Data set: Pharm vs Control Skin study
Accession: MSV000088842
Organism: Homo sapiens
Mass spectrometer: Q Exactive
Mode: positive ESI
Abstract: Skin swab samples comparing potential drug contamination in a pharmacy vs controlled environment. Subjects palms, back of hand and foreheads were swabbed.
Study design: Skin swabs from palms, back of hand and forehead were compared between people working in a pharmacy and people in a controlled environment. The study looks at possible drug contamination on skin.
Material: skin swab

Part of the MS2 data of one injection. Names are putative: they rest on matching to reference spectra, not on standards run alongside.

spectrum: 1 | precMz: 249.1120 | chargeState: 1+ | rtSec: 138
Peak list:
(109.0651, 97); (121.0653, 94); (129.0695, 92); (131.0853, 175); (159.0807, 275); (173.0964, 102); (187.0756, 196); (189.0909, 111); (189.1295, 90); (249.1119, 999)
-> Ion formula C14H17O4+; adduct and structure open.
Peaks: 109.0651 = C7H9O+ (C7H8O3 lost); 121.0653 = C8H9O+ (C6H8O3 lost); 129.0695 = C10H9+ (C4H8O4 lost); 131.0853 = C10H11+ (C4H6O4 lost); 159.0807 = C11H11O+ (C3H6O3 lost); 173.0964 = C12H13O+ (C2H4O3 lost); 187.0756 = C12H11O2+ (C2H6O2 lost); 189.0909 = C12H13O2+ (C2H4O2 lost); 249.1119 = precursor

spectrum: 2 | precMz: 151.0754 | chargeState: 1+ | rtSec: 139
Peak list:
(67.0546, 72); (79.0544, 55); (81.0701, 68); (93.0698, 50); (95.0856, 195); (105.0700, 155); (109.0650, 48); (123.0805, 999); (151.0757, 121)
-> Ion formula C9H11O2+; adduct and structure open.
Peaks: 67.0546 = C5H7+ (C4H4O2 lost); 79.0544 = C6H7+ (C3H4O2 lost); 81.0701 = C6H9+ (C3H2O2 lost); 93.0698 = C7H9+ (C2H2O2 lost); 95.0856 = C7H11+ (C2O2 lost); 105.0700 = C8H9+ (CH2O2 lost); 109.0650 = C7H9O+ (C2H2O lost); 151.0757 = precursor

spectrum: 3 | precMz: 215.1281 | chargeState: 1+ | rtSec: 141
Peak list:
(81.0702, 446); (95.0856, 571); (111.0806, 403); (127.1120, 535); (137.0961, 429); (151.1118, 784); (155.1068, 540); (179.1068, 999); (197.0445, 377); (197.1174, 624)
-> Ion formula C11H19O4+; adduct and structure open.
Peaks: 81.0702 = C6H9+ (C5H10O4 lost); 95.0856 = C7H11+ (C4H8O4 lost); 111.0806 = C7H11O+ (C4H8O3 lost); 127.1120 = C8H15O+ (C3H4O3 lost); 137.0961 = C9H13O+ (C2H6O3 lost); 151.1118 = C10H15O+ (CH2O2 + H2O lost); 155.1068 = C9H15O2+ (C2H4O2 lost); 179.1068 = C11H15O2+ (2 H2O lost); 197.1174 = C11H17O3+ (H2O lost)

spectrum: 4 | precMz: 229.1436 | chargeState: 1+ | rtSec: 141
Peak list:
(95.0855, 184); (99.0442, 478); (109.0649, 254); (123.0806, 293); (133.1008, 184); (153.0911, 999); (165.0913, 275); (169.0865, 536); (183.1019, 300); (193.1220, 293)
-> Likely formula C12H20O4 ([M+H]+, ion C12H21O4+).
Peaks: 95.0855 = C7H11+ (C5H10O4 lost); 99.0442 = C5H7O2+ (C7H14O2 lost); 109.0649 = C7H9O+ (C5H12O3 lost); 133.1008 = C10H13+ (C2H8O4 lost); 153.0911 = C9H13O2+ (C3H8O2 lost); 165.0913 = C10H13O2+ (C2H8O2 lost); 169.0865 = C9H13O3+ (C3H8O lost); 183.1019 = C10H15O3+ (C2H6O lost); 193.1220 = C12H17O2+ (2 H2O lost)

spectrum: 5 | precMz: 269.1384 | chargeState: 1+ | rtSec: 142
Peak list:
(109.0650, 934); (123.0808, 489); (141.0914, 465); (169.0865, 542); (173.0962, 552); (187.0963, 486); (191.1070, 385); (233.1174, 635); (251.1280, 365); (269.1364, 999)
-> No confident match or formula.

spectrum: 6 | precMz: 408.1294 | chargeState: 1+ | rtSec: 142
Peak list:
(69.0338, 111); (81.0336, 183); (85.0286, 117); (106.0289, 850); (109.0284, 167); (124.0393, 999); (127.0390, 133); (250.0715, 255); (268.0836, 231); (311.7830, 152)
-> Likely formula C19H21NO9 ([M+H]+, ion C19H22NO9+).
Chance of each structure for C19H21NO9 [M+H]+: COc1cc(O)ccc1OC1OC(COC(=O)c2cccnc2)C(O)C(O)C1O (in silico): 0.10; COc1cc(OC2OC(COC(=O)c3cccnc3)C(O)C(O)C2O)ccc1O (in silico): 0.04; other: 0.86
Peaks: 69.0338 = C4H5O+; 81.0336 = C5H5O+; 85.0286 = C4H5O2+; 106.0289 = C6H4NO+; 109.0284 = C6H5O2+; 124.0393 = C6H6NO2+; 127.0390 = C6H7O3+; 250.0715 = C12H12NO5+ (C7H10O4 lost)

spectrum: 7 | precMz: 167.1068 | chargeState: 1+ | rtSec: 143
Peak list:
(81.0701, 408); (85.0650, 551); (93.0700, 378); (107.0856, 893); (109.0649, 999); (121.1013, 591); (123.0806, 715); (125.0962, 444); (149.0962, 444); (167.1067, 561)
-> Ion formula C10H15O2+; adduct and structure open.
Peaks: 81.0701 = C6H9+ (C4H6O2 lost); 85.0650 = C5H9O+ (C5H6O lost); 93.0700 = C7H9+ (C3H6O2 lost); 107.0856 = C8H11+ (C2H4O2 lost); 109.0649 = C7H9O+ (C3H6O lost); 121.1013 = C9H13+ (CH2O2 lost); 125.0962 = C8H13O+ (C2H2O lost); 149.0962 = C10H13O+ (H2O lost); 167.1067 = precursor

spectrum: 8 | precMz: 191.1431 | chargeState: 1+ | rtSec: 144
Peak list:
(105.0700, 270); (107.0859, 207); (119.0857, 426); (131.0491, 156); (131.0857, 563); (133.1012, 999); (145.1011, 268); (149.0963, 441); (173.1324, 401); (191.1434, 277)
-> Ion formula C13H19O+; adduct and structure open.
Peaks: 105.0700 = C8H9+ (C5H10O lost); 107.0859 = C8H11+ (C5H8O lost); 119.0857 = C9H11+ (C4H8O lost); 131.0857 = C10H11+ (C3H8O lost); 133.1012 = C10H13+ (C3H6O lost); 145.1011 = C11H13+ (C2H6O lost); 149.0963 = C10H13O+ (C3H6 lost); 173.1324 = C13H17+ (H2O lost); 191.1434 = precursor

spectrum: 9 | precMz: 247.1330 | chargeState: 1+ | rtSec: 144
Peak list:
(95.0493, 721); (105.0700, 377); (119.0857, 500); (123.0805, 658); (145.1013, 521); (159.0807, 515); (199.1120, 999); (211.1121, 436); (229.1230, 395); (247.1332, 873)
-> Ion formula C15H19O3+; adduct and structure open.
Peaks: 95.0493 = C6H7O+ (C9H12O2 lost); 105.0700 = C8H9+ (C7H10O3 lost); 119.0857 = C9H11+ (C6H8O3 lost); 145.1013 = C11H13+ (C4H6O3 lost); 159.0807 = C11H11O+ (C4H8O2 lost); 199.1120 = C14H15O+ (CH4O2 lost); 211.1121 = C15H15O+ (2 H2O lost); 229.1230 = C15H17O2+ (H2O lost); 247.1332 = precursor

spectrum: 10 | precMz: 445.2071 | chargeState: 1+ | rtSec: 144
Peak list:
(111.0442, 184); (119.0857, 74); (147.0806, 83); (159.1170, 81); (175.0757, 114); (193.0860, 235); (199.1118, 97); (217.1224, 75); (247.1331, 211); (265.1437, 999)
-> C21H32O10, [M+H]+, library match (level 2). SMILES CC(C=CC1(O)C2(C)COC1(C)CC(OC1OC(CO)C(O)C(O)C1O)C2)=CC(=O)O Stereochemistry is not determined.
Peaks: 111.0442 = C6H7O2+; 119.0857 = C9H11+; 147.0806 = C10H11O+; 159.1170 = C12H15+; 175.0757 = C11H11O2+; 193.0860 = C11H13O3+; 199.1118 = C14H15O+; 217.1224 = C14H17O2+; 247.1331 = C15H19O3+ (C6H14O7 lost); 265.1437 = C15H21O4+ (C6H12O6 lost)

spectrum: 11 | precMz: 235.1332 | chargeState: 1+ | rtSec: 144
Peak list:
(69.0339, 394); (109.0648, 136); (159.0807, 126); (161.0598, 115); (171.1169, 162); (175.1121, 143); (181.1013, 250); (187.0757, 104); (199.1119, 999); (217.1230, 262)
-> Ion formula C14H19O3+; adduct and structure open.
Peaks: 69.0339 = C4H5O+ (C10H14O2 lost); 109.0648 = C7H9O+ (C7H10O2 lost); 159.0807 = C11H11O+ (C3H8O2 lost); 161.0598 = C10H9O2+ (C4H10O lost); 171.1169 = C13H15+ (CH2O2 + H2O lost); 175.1121 = C12H15O+ (C2H4O2 lost); 181.1013 = C14H13+ (3 H2O lost); 187.0757 = C12H11O2+ (C2H8O lost); 199.1119 = C14H15O+ (2 H2O lost); 217.1230 = C14H17O2+ (H2O lost)

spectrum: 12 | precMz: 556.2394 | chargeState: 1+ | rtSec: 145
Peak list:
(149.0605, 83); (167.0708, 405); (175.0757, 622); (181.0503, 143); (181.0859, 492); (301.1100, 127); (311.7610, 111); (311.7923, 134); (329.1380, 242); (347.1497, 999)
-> Likely formula C26H34O12 ([M+NH4]+, ion C26H38NO12+). Likely class: 2-arylbenzofuran flavonoids.
Peaks: 149.0605 = C9H9O2+; 167.0708 = C9H11O3+; 175.0757 = C11H11O2+; 181.0503 = C9H9O4+; 181.0859 = C10H13O3+; 301.1100 = C20H15NO2+•; 329.1380 = C19H21O5+; 347.1497 = C19H23O6+

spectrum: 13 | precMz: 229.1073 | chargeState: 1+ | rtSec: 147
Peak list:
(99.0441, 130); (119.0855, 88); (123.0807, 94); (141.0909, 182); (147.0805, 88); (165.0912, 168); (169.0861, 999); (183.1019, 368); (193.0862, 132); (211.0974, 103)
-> Likely formula C11H16O5 ([M+H]+, ion C11H17O5+).
Peaks: 99.0441 = C5H7O2+ (C6H10O3 lost); 119.0855 = C9H11+ (C2H6O5 lost); 141.0909 = C8H13O2+ (C3H4O3 lost); 147.0805 = C10H11O+ (CH6O4 lost); 165.0912 = C10H13O2+ (CH2O2 + H2O lost); 169.0861 = C9H13O3+ (C2H4O2 lost); 183.1019 = C10H15O3+ (CH2O2 lost); 193.0862 = C11H13O3+ (2 H2O lost); 211.0974 = C11H15O4+ (H2O lost)

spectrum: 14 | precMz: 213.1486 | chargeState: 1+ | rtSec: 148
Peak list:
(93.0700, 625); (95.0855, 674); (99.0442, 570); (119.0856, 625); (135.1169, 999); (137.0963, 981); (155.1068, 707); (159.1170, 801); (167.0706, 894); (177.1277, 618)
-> Likely formula C12H20O3 ([M+H]+, ion C12H21O3+).
Peaks: 93.0700 = C7H9+ (C5H12O3 lost); 95.0855 = C7H11+ (C5H10O3 lost); 99.0442 = C5H7O2+ (C7H14O lost); 119.0856 = C9H11+ (C3H10O3 lost); 135.1169 = C10H15+ (C2H6O3 lost); 137.0963 = C9H13O+ (C3H8O2 lost); 155.1068 = C9H15O2+ (C3H6O lost); 159.1170 = C12H15+ (3 H2O lost); 177.1277 = C12H17O+ (2 H2O lost)

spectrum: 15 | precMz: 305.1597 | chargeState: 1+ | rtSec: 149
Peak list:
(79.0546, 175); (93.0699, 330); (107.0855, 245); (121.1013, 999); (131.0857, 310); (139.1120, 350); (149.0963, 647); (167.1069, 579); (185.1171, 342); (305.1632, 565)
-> No annotation.

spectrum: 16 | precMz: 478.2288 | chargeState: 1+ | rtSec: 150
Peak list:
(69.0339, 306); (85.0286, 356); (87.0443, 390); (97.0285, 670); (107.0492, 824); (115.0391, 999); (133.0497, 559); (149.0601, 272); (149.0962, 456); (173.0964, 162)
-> [M+NH4]+ of C21H32O11; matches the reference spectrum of CC(CCc1ccc(O)cc1)OC1OC(COC2OCC(O)(CO)C2O)C(O)C(O)C1O. Stereochemistry is not determined.
Peaks: 69.0339 = C4H5O+; 85.0286 = C4H5O2+; 87.0443 = C4H7O2+; 97.0285 = C5H5O2+; 107.0492 = C7H7O+; 115.0391 = C5H7O3+; 133.0497 = C5H9O4+; 149.0601 = C9H9O2+; 149.0962 = C10H13O+; 173.0964 = C12H13O+

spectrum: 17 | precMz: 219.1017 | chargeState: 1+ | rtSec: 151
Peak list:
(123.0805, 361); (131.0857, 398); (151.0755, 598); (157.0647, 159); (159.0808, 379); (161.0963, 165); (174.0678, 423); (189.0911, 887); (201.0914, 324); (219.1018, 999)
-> Ion formula C13H15O3+; adduct and structure open.
Peaks: 131.0857 = C10H11+ (C3H4O3 lost); 151.0755 = C9H11O2+ (C4H4O lost); 157.0647 = C11H9O+ (C2H6O2 lost); 159.0808 = C11H11O+ (C2H4O2 lost); 161.0963 = C11H13O+ (C2H2O2 lost); 174.0678 = C11H10O2+•; 189.0911 = C12H13O2+ (CH2O lost); 201.0914 = C13H13O2+ (H2O lost); 219.1018 = precursor

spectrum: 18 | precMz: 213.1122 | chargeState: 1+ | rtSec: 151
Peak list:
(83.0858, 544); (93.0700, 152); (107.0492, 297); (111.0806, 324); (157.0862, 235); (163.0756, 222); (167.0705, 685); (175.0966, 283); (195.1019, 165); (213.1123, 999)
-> Ion formula C11H17O4+; adduct and structure open.
Peaks: 83.0858 = C6H11+ (C5H6O4 lost); 93.0700 = C7H9+ (C4H8O4 lost); 107.0492 = C7H7O+ (C4H10O3 lost); 111.0806 = C7H11O+ (C4H6O3 lost); 157.0862 = C8H13O3+ (C3H4O lost); 163.0756 = C10H11O2+ (CH6O2 lost); 167.0705 = C9H11O3+ (C2H6O lost); 175.0966 = C8H15O4+ (C3H2 lost); 195.1019 = C11H15O3+ (H2O lost); 213.1123 = precursor

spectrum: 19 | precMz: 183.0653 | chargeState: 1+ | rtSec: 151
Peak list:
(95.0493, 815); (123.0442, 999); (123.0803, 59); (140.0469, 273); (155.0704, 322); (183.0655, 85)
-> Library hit: Syringaldehyde; C9H10O4; [M+H]+; COc1cc(C=O)cc(OC)c1O.
Peaks: 95.0493 = C6H7O+ (C3H4O3 lost); 123.0442 = C7H7O2+ (C2H4O2 lost); 140.0469 = C7H8O3+•; 155.0704 = C8H11O3+ (CO lost); 183.0655 = precursor

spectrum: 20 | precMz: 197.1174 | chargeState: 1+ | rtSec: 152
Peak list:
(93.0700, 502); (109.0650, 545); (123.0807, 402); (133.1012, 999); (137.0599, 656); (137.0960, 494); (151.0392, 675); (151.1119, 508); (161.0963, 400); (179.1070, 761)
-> Ion formula C11H17O3+; adduct and structure open.
Chance of each structure for C11H16O3 [M+H]+: Loliolide, CC1(C)CC(O)CC2(C)OC(=O)C=C12: 0.19; other: 0.81
Peaks: 93.0700 = C7H9+ (C4H8O3 lost); 109.0650 = C7H9O+ (C4H8O2 lost); 133.1012 = C10H13+ (CH2O2 + H2O lost); 137.0599 = C8H9O2+ (C3H8O lost); 137.0960 = C9H13O+ (C2H4O2 lost); 151.1119 = C10H15O+ (CH2O2 lost); 161.0963 = C11H13O+ (2 H2O lost); 179.1070 = C11H15O2+ (H2O lost)

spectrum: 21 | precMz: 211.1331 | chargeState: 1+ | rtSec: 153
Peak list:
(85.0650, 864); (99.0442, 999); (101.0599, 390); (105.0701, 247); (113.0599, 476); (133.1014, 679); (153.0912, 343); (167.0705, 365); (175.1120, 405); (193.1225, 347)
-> Ion formula C12H19O3+; adduct and structure open.
Peaks: 85.0650 = C5H9O+ (C7H10O2 lost); 99.0442 = C5H7O2+ (C7H12O lost); 101.0599 = C5H9O2+ (C7H10O lost); 105.0701 = C8H9+ (C4H10O3 lost); 113.0599 = C6H9O2+ (C6H10O lost); 133.1014 = C10H13+ (C2H6O3 lost); 153.0912 = C9H13O2+ (C3H6O lost); 167.0705 = C9H11O3+ (C3H8 lost); 175.1120 = C12H15O+ (2 H2O lost); 193.1225 = C12H17O2+ (H2O lost)

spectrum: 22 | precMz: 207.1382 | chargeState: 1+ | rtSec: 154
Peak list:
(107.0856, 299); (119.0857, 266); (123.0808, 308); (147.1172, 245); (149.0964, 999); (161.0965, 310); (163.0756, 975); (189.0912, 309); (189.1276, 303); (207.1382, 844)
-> Ion formula C13H19O2+; adduct and structure open.
Peaks: 107.0856 = C8H11+ (C5H8O2 lost); 119.0857 = C9H11+ (C4H8O2 lost); 147.1172 = C11H15+ (C2H4O2 lost); 149.0964 = C10H13O+ (C3H6O lost); 161.0965 = C11H13O+ (C2H6O lost); 163.0756 = C10H11O2+ (C3H8 lost); 189.1276 = C13H17O+ (H2O lost); 207.1382 = precursor

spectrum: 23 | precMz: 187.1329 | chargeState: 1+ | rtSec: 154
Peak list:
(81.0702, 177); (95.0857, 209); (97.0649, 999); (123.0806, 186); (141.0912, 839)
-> Ion formula C10H19O3+; adduct and structure open.
Peaks: 81.0702 = C6H9+ (C4H10O3 lost); 95.0857 = C7H11+ (C3H8O3 lost); 97.0649 = C6H9O+ (C4H10O2 lost); 141.0912 = C8H13O2+ (C2H6O lost)

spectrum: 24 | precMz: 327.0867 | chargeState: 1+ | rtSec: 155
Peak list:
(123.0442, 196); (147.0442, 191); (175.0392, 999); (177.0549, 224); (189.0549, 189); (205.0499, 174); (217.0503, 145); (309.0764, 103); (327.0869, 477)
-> Ion formula C18H15O6+; adduct and structure open. Likely class: Flavonoids.
Peaks: 123.0442 = C7H7O2+; 147.0442 = C9H7O2+ (C9H8O4 lost); 175.0392 = C10H7O3+ (C8H8O3 lost); 177.0549 = C10H9O3+ (C8H6O3 lost); 189.0549 = C11H9O3+ (C7H6O3 lost); 205.0499 = C11H9O4+ (C7H6O2 lost); 217.0503 = C12H9O4+ (C6H6O2 lost); 309.0764 = C18H13O5+ (H2O lost); 327.0869 = precursor

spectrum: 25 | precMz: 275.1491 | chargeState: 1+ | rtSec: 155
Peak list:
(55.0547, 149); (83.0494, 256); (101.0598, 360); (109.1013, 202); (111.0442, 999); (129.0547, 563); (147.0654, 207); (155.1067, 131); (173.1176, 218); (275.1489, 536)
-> Best ion formula, uncertain: C13H23O6+.
Peaks: 55.0547 = C4H7+; 83.0494 = C5H7O+ (C8H16O5 lost); 101.0598 = C5H9O2+ (C8H14O4 lost); 109.1013 = C8H13+ (C5H10O6 lost); 111.0442 = C6H7O2+ (C7H16O4 lost); 129.0547 = C6H9O3+ (C7H14O3 lost); 147.0654 = C6H11O4+ (C7H12O2 lost); 155.1067 = C9H15O2+ (C4H8O4 lost); 173.1176 = C9H17O3+ (C4H6O3 lost); 275.1489 = precursor

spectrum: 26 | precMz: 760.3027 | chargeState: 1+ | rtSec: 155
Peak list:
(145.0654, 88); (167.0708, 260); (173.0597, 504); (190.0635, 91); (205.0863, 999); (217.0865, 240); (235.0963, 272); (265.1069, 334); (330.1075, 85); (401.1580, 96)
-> [M+NH4]+ of Eleutheroside E (C34H46O18); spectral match. COc1cc(C2OCC3C(c4cc(OC)c(OC5OC(CO)C(O)C(O)C5O)c(OC)c4)OCC23)cc(OC)c1OC1OC(CO)C(O)C(O)C1O Stereochemistry is not determined.
Peaks: 167.0708 = C9H11O3+; 173.0597 = C11H9O2+; 205.0863 = C12H13O3+; 217.0865 = C13H13O3+; 235.0963 = C13H15O4+; 265.1069 = C14H17O5+

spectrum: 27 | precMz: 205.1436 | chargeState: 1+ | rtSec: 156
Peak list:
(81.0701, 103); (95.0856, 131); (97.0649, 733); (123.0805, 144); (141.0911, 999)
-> Likely formula C10H20O4 ([M+H]+, ion C10H21O4+).
Peaks: 81.0701 = C6H9+ (C4H12O4 lost); 95.0856 = C7H11+ (C3H10O4 lost); 97.0649 = C6H9O+ (C4H12O3 lost); 141.0911 = C8H13O2+ (C2H8O2 lost)

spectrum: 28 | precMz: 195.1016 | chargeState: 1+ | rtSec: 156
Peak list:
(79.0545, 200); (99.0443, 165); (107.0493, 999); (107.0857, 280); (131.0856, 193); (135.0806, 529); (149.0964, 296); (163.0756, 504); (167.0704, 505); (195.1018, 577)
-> Ion formula C11H15O3+; adduct and structure open.
Peaks: 79.0545 = C6H7+ (C5H8O3 lost); 99.0443 = C5H7O2+ (C6H8O lost); 107.0493 = C7H7O+ (C4H8O2 lost); 107.0857 = C8H11+ (C3H4O3 lost); 131.0856 = C10H11+ (CH2O2 + H2O lost); 135.0806 = C9H11O+ (C2H4O2 lost); 149.0964 = C10H13O+ (CH2O2 lost); 163.0756 = C10H11O2+ (CH4O lost); 167.0704 = C9H11O3+ (C2H4 lost); 195.1018 = precursor

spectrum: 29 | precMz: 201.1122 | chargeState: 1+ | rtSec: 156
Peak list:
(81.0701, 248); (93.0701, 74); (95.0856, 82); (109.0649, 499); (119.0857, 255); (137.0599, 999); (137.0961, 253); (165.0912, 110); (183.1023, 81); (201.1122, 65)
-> Ion formula C10H17O4+; adduct and structure open.
Peaks: 81.0701 = C6H9+ (C4H8O4 lost); 93.0701 = C7H9+ (C3H8O4 lost); 95.0856 = C7H11+ (C3H6O4 lost); 109.0649 = C7H9O+ (C3H8O3 lost); 119.0857 = C9H11+ (CH6O4 lost); 137.0599 = C8H9O2+ (C2H8O2 lost); 137.0961 = C9H13O+ (CH2O2 + H2O lost); 165.0912 = C10H13O2+ (2 H2O lost); 183.1023 = C10H15O3+ (H2O lost); 201.1122 = precursor

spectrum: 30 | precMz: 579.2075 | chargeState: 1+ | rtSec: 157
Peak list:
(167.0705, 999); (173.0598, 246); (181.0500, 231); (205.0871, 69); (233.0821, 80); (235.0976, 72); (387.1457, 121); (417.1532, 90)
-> Ion formula C28H35O13+; adduct and structure open.
Chance of each structure for C28H36O14 [M+H-H2O]+: COc1cc(C2OCC3(OC4OC(CO)C(O)C(O)C4O)C(c4cc(OC)c(O)c(OC)c4)OCC23)cc(OC)c1O: 0.15; other: 0.85
Peaks: 167.0705 = C9H11O3+; 173.0598 = C11H9O2+; 181.0500 = C9H9O4+; 205.0871 = C12H13O3+; 235.0976 = C13H15O4+

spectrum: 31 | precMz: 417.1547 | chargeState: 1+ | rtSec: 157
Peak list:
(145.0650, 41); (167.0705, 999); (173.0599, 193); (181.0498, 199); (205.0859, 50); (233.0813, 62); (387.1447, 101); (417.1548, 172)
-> Ion formula C22H25O8+; adduct and structure open. Likely class: Furanoid lignans.
Peaks: 145.0650 = C10H9O+; 167.0705 = C9H11O3+; 173.0599 = C11H9O2+; 181.0498 = C9H9O4+; 205.0859 = C12H13O3+; 233.0813 = C13H13O4+ (C9H12O4 lost); 387.1447 = C21H23O7+ (CH2O lost); 417.1548 = precursor

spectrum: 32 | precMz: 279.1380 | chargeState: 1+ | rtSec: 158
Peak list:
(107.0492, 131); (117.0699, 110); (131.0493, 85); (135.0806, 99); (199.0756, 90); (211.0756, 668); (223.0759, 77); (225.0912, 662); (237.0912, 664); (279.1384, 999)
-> Ion formula C19H19O2+; adduct and structure open.
Peaks: 107.0492 = C7H7O+ (C12H12O lost); 117.0699 = C9H9+ (C10H10O2 lost); 131.0493 = C9H7O+ (C10H12O lost); 135.0806 = C9H11O+ (C10H8O lost); 199.0756 = C13H11O2+ (C6H8 lost); 211.0756 = C14H11O2+ (C5H8 lost); 223.0759 = C15H11O2+ (C4H8 lost); 225.0912 = C15H13O2+ (C4H6 lost); 237.0912 = C16H13O2+ (C3H6 lost); 279.1384 = precursor

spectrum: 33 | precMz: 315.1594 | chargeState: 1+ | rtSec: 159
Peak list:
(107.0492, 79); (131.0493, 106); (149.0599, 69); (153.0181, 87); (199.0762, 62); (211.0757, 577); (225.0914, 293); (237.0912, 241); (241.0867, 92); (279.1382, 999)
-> Ion formula C19H23O4+; adduct and structure open.
Peaks: 107.0492 = C7H7O+; 131.0493 = C9H7O+ (C10H16O3 lost); 149.0599 = C9H9O2+ (C10H14O2 lost); 153.0181 = C7H5O4+ (C12H18 lost); 199.0762 = C13H11O2+ (C6H12O2 lost); 211.0757 = C14H11O2+ (C5H12O2 lost); 225.0914 = C15H13O2+ (C4H10O2 lost); 237.0912 = C16H13O2+ (C3H10O2 lost); 241.0867 = C15H13O3+ (C4H10O lost); 279.1382 = C19H19O2+ (2 H2O lost)

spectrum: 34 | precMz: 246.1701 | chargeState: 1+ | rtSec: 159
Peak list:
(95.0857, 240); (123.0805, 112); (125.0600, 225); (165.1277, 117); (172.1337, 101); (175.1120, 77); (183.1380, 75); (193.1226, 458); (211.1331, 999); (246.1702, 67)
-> Ion formula C12H24NO4+; adduct and structure open.
Peaks: 95.0857 = C7H11+ (C5H13NO4 lost); 125.0600 = C7H9O2+ (C5H15NO2 lost); 165.1277 = C11H17O+ (CH7NO3 lost); 172.1337 = C9H18NO2+ (C3H6O2 lost); 175.1120 = C12H15O+ (H9NO3 lost); 183.1380 = C11H19O2+ (CH5NO2 lost); 193.1226 = C12H17O2+ (2 H2O + NH3 lost); 211.1331 = C12H19O3+ (H2O + NH3 lost); 246.1702 = precursor

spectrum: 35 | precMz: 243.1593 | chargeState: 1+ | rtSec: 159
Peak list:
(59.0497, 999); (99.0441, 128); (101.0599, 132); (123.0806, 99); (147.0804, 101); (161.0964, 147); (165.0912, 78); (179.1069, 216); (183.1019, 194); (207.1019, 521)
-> Ion formula C13H23O4+; adduct and structure open.
Peaks: 59.0497 = C3H7O+ (C10H16O3 lost); 99.0441 = C5H7O2+ (C8H16O2 lost); 101.0599 = C5H9O2+ (C8H14O2 lost); 147.0804 = C10H11O+ (C3H12O3 lost); 161.0964 = C11H13O+ (C2H10O3 lost); 165.0912 = C10H13O2+ (C3H10O2 lost); 179.1069 = C11H15O2+ (C2H8O2 lost); 183.1019 = C10H15O3+ (C3H8O lost)

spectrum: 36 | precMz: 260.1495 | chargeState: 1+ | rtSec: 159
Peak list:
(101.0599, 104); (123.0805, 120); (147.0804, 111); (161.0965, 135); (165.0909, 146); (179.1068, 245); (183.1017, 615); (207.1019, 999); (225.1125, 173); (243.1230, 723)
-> Ion formula C12H22NO5+; adduct and structure open.
Peaks: 101.0599 = C5H9O2+ (C7H13NO3 lost); 147.0804 = C10H11O+ (C2H11NO4 lost); 161.0965 = C11H13O+ (CH9NO4 lost); 165.0909 = C10H13O2+ (C2H9NO3 lost); 179.1068 = C11H15O2+ (CH7NO3 lost); 183.1017 = C10H15O3+ (C2H7NO2 lost); 207.1019 = C12H15O3+ (2 H2O + NH3 lost); 225.1125 = C12H17O4+ (H2O + NH3 lost); 243.1230 = C12H19O5+ (NH3 lost)

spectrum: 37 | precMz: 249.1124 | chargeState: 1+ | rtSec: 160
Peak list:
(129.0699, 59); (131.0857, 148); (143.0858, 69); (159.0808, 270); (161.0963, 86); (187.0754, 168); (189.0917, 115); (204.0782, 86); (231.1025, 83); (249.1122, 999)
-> Ion formula C14H17O4+; adduct and structure open.
Peaks: 129.0699 = C10H9+ (C4H8O4 lost); 131.0857 = C10H11+ (C4H6O4 lost); 143.0858 = C11H11+ (C3H6O4 lost); 159.0808 = C11H11O+ (C3H6O3 lost); 161.0963 = C11H13O+ (C3H4O3 lost); 187.0754 = C12H11O2+ (C2H6O2 lost); 189.0917 = C12H13O2+ (C2H4O2 lost); 204.0782 = C12H12O3+•; 231.1025 = C14H15O3+ (H2O lost); 249.1122 = precursor

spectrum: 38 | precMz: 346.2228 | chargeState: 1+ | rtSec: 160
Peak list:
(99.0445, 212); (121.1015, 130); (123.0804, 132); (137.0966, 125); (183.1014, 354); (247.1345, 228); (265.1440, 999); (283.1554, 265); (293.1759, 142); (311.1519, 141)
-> Likely formula C17H28O6 ([M+NH4]+, ion C17H32NO6+).
Peaks: 99.0445 = C5H7O2+; 121.1015 = C9H13+; 137.0966 = C9H13O+; 183.1014 = C10H15O3+ (C7H17NO3 lost); 265.1440 = C15H21O4+ (C2H11NO2 lost); 293.1759 = C17H25O4+ (2 H2O + NH3 lost)
